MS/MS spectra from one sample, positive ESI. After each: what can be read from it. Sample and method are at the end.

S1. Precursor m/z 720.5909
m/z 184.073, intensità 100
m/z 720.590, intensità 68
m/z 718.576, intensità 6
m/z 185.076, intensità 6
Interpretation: Lipid PC O-32:0 (C40H82NO7P, [M+H]+); chains and positions are not fixed. RT 714 s.
Peak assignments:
  184.073: C5H15NO4P+
  720.590: C40H83NO7P+ (precursor)

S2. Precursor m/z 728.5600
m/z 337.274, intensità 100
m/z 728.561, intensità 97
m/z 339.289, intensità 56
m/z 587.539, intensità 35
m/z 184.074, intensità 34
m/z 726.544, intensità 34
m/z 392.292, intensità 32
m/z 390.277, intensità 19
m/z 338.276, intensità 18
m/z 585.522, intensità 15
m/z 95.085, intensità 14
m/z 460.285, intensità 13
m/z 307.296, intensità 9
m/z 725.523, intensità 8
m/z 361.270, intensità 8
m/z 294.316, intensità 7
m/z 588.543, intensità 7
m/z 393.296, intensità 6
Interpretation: Ion formula C41H79NO7P+; adduct and structure open. RT 715 s.
Peak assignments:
  95.085: C7H11+
  294.316: C20H40N+
  337.274: C21H37O3+
  339.289: C21H39O3+
  361.270: C23H37O3+
  460.285: C23H43NO6P+
  585.522: C39H69O3+ loss of C2H10NO4P
  587.539: C39H71O3+ loss of C2H8NO4P
  728.561: C41H79NO7P+ (precursor)

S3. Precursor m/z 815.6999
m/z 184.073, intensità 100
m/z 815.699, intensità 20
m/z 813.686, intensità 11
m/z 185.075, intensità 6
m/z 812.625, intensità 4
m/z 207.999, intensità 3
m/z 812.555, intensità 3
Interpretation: Fragments are those of a sphingomyelin. Mass fits SM 42:1;O2, C47H95N2O6P, as [M+H]+. RT 715 s.
Peak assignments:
  184.073: C5H15NO4P+
  815.699: C47H96N2O6P+ (precursor)

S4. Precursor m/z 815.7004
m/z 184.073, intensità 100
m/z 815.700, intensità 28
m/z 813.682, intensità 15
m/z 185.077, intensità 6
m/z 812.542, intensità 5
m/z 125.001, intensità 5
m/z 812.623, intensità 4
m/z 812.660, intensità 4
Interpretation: Fragments are those of a sphingomyelin. Mass fits SM 42:1;O2, C47H95N2O6P, as [M+H]+. RT 717 s.
Peak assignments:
  125.001: C2H6O4P+
  184.073: C5H15NO4P+
  815.700: C47H96N2O6P+ (precursor)

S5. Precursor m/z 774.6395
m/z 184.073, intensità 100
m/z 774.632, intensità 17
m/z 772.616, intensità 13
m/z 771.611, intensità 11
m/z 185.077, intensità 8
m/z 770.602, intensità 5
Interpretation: [M+H]+ of PC O-36:1, C44H88NO7P (rule-based lipid annotation). RT 719 s.
Peak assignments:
  184.073: C5H15NO4P+
  774.632: C44H89NO7P+ (precursor)

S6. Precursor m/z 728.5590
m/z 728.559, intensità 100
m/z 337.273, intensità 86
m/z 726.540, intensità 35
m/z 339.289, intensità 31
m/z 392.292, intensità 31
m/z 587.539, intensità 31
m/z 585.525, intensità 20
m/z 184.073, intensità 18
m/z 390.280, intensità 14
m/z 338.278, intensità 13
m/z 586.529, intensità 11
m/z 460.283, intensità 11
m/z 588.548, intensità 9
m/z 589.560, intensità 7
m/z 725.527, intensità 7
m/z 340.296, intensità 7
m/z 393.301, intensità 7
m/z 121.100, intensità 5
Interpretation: Ion formula C41H79NO7P+; adduct and structure open. RT 722 s.
Peak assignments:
  121.100: C9H13+
  184.073: C5H15NO4P+
  337.273: C21H37O3+
  339.289: C21H39O3+
  390.280: C27H36NO+
  393.301: C24H41O4+
  460.283: C23H43NO6P+
  585.525: C39H69O3+ loss of C2H10NO4P
  586.529: C35H73NO3P+ loss of C6H6O4
  587.539: C39H71O3+ loss of C2H8NO4P
  588.548: C35H75NO3P+ loss of C6H4O4
  728.559: C41H79NO7P+ (precursor)

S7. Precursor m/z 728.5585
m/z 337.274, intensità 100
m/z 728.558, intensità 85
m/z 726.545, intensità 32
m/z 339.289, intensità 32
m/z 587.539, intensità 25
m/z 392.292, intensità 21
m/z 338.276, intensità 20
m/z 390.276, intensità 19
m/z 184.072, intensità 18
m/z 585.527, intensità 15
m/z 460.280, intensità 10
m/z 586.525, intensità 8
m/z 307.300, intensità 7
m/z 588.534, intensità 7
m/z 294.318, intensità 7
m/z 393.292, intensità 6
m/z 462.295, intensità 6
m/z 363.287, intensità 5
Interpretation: Ion formula C41H79NO7P+; adduct and structure open. RT 723 s.
Peak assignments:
  184.072: C5H15NO4P+
  307.300: C21H39O+
  337.274: C21H37O3+
  339.289: C21H39O3+
  363.287: C23H39O3+
  460.280: C23H43NO6P+
  462.295: C23H45NO6P+
  585.527: C39H69O3+ loss of C2H10NO4P
  586.525: C35H73NO3P+ loss of C6H6O4
  587.539: C39H71O3+ loss of C2H8NO4P
  588.534: C38H70NO3+ loss of C3H9O4P
  728.558: C41H79NO7P+ (precursor)

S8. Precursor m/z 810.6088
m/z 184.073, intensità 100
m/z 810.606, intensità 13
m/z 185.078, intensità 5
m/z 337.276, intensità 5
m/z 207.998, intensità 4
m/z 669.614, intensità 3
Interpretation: Ion C46H85NO8P+, likely [M+H]+ of C46H84NO8P; structure open. RT 724 s.
Peak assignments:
  184.073: C5H15NO4P+
  810.606: C46H85NO8P+ (precursor)

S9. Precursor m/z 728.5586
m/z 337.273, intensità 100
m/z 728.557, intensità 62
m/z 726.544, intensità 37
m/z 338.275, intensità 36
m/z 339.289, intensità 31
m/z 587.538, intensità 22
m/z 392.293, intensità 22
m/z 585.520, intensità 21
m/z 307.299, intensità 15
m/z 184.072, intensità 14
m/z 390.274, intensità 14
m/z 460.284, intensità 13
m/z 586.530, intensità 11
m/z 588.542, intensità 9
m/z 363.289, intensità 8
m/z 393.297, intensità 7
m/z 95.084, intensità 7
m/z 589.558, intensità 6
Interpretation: Ion formula C41H79NO7P+; adduct and structure open. RT 725 s.
Peak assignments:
  184.072: C5H15NO4P+
  307.299: C21H39O+
  337.273: C21H37O3+
  339.289: C21H39O3+
  363.289: C23H39O3+
  390.274: C20H41NO4P+
  460.284: C23H43NO6P+
  585.520: C39H69O3+ loss of C2H10NO4P
  586.530: C35H73NO3P+ loss of C6H6O4
  587.538: C39H71O3+ loss of C2H8NO4P
  589.558: C39H73O3+ loss of C2H6NO4P
  728.557: C41H79NO7P+ (precursor)

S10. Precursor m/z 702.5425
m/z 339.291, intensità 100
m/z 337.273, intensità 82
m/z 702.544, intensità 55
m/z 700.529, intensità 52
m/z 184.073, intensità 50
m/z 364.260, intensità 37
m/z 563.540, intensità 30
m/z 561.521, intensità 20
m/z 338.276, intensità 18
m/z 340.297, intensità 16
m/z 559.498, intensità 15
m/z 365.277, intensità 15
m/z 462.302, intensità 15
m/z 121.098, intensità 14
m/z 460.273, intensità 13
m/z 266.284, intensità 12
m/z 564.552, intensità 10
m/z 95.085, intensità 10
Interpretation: Ion formula C39H77NO7P+; adduct and structure open. Likely class: Glycerophospholipids. RT 726 s.
Peak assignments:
  95.085: C7H11+
  184.073: C5H15NO4P+
  266.284: C18H36N+
  337.273: C21H37O3+
  561.521: C37H69O3+ loss of C2H8NO4P
  563.540: C37H71O3+ loss of C2H6NO4P
  702.544: C39H77NO7P+ (precursor)

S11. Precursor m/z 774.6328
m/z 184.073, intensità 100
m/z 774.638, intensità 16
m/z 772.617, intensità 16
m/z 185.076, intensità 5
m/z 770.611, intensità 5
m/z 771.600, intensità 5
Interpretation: Lipid: PC O-36:1 (C44H88NO7P, [M+H]+). Only the total of carbons and double bonds is known. RT 728 s.
Peak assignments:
  184.073: C5H15NO4P+
  774.638: C44H89NO7P+ (precursor)

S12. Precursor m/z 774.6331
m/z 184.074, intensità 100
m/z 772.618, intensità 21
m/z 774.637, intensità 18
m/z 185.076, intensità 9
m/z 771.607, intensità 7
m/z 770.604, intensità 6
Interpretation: Level 3: PC O-36:1 | C44H88NO7P | [M+H]+. RT 729 s.

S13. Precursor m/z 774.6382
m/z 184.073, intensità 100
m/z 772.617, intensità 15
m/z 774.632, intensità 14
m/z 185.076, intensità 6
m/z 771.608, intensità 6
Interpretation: ether phosphatidylcholine; PC O-36:1; C44H88NO7P; [M+H]+. Sum composition; the individual chains are not resolved. RT 731 s.
Peak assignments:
  184.073: C5H15NO4P+
  774.632: C44H89NO7P+ (precursor)

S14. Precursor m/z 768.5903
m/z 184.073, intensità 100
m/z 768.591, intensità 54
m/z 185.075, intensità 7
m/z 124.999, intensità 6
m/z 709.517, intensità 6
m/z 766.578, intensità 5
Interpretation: Lipid PC O-36:4 (C44H82NO7P, [M+H]+); chains and positions are not fixed. RT 731 s.
Peak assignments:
  124.999: C2H6O4P+
  184.073: C5H15NO4P+
  709.517: C41H74O7P+ loss of C3H9N
  768.591: C44H83NO7P+ (precursor)

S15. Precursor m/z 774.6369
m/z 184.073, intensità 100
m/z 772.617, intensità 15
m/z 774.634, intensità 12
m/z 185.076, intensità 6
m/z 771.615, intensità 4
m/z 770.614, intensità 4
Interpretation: Level 3: PC O-36:1 | C44H88NO7P | [M+H]+. RT 731 s.
Peak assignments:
  184.073: C5H15NO4P+
  774.634: C44H89NO7P+ (precursor)

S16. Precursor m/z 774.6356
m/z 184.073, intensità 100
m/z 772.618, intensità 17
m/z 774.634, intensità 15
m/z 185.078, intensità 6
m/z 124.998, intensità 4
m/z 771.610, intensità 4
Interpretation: Level 3: PC O-36:1 | C44H88NO7P | [M+H]+. Sum composition; the individual chains are not resolved. RT 732 s.
Peak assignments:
  184.073: C5H15NO4P+
  774.634: C44H89NO7P+ (precursor)

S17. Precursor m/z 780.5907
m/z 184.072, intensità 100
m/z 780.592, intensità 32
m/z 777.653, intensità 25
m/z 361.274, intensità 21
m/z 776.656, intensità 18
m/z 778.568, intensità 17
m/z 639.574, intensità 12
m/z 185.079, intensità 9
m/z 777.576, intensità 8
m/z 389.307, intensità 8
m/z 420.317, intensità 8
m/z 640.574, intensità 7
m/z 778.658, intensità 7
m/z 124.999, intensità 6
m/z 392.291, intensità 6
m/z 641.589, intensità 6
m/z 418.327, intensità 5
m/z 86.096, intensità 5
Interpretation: Ion formula probably C45H83NO7P+. RT 733 s.
Peak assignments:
  86.096: C5H12N+
  124.999: C2H6O4P+
  184.072: C5H15NO4P+
  185.079: C9H13O4+
  361.274: C23H37O3+
  639.574: C43H75O3+ loss of C2H8NO4P
  640.574: C39H79NO3P+ loss of C6H4O4
  641.589: C43H77O3+ loss of C2H6NO4P
  780.592: C45H83NO7P+ (precursor)

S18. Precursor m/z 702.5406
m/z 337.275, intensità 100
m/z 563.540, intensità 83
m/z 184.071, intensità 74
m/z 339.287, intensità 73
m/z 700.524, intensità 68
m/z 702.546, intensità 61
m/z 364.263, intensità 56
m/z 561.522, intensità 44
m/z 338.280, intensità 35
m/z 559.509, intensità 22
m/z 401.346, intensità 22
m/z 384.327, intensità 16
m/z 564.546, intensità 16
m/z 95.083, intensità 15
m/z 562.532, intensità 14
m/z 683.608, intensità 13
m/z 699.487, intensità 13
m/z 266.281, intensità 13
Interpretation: Ion formula probably C39H77NO7P+. RT 733 s.
Peak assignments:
  184.071: C5H15NO4P+
  337.275: C21H37O3+
  339.287: C21H39O3+
  384.327: C26H42NO+
  559.509: C37H67O3+ loss of C2H10NO4P
  561.522: C37H69O3+ loss of C2H8NO4P
  562.532: C33H73NO3P+ loss of C6H4O4
  563.540: C37H71O3+ loss of C2H6NO4P
  702.546: C39H77NO7P+ (precursor)

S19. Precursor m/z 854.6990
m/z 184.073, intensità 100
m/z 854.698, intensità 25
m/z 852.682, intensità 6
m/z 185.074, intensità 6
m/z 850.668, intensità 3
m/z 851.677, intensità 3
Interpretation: Lipid: PC O-42:3 (C50H96NO7P, [M+H]+). RT 736 s.
Peak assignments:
  184.073: C5H15NO4P+
  854.698: C50H97NO7P+ (precursor)

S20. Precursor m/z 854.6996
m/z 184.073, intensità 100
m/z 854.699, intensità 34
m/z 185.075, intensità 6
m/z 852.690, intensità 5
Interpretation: Lipid: PC O-42:3 (C50H96NO7P, [M+H]+). RT 737 s.
Peak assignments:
  184.073: C5H15NO4P+
  854.699: C50H97NO7P+ (precursor)

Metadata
Organism: Homo sapiens
Instrument: maXis
Sample: blank or medium control
This injection: clinical group: cystic fibrosis; extract: ethyl acetate and methanol; method: Bruker maXis Impact II, C18 reversed-phase LC-MS/MS; material: sputum
Study: Longitudinal CF Sputum Samples
Keywords: Cystic Fibrosis
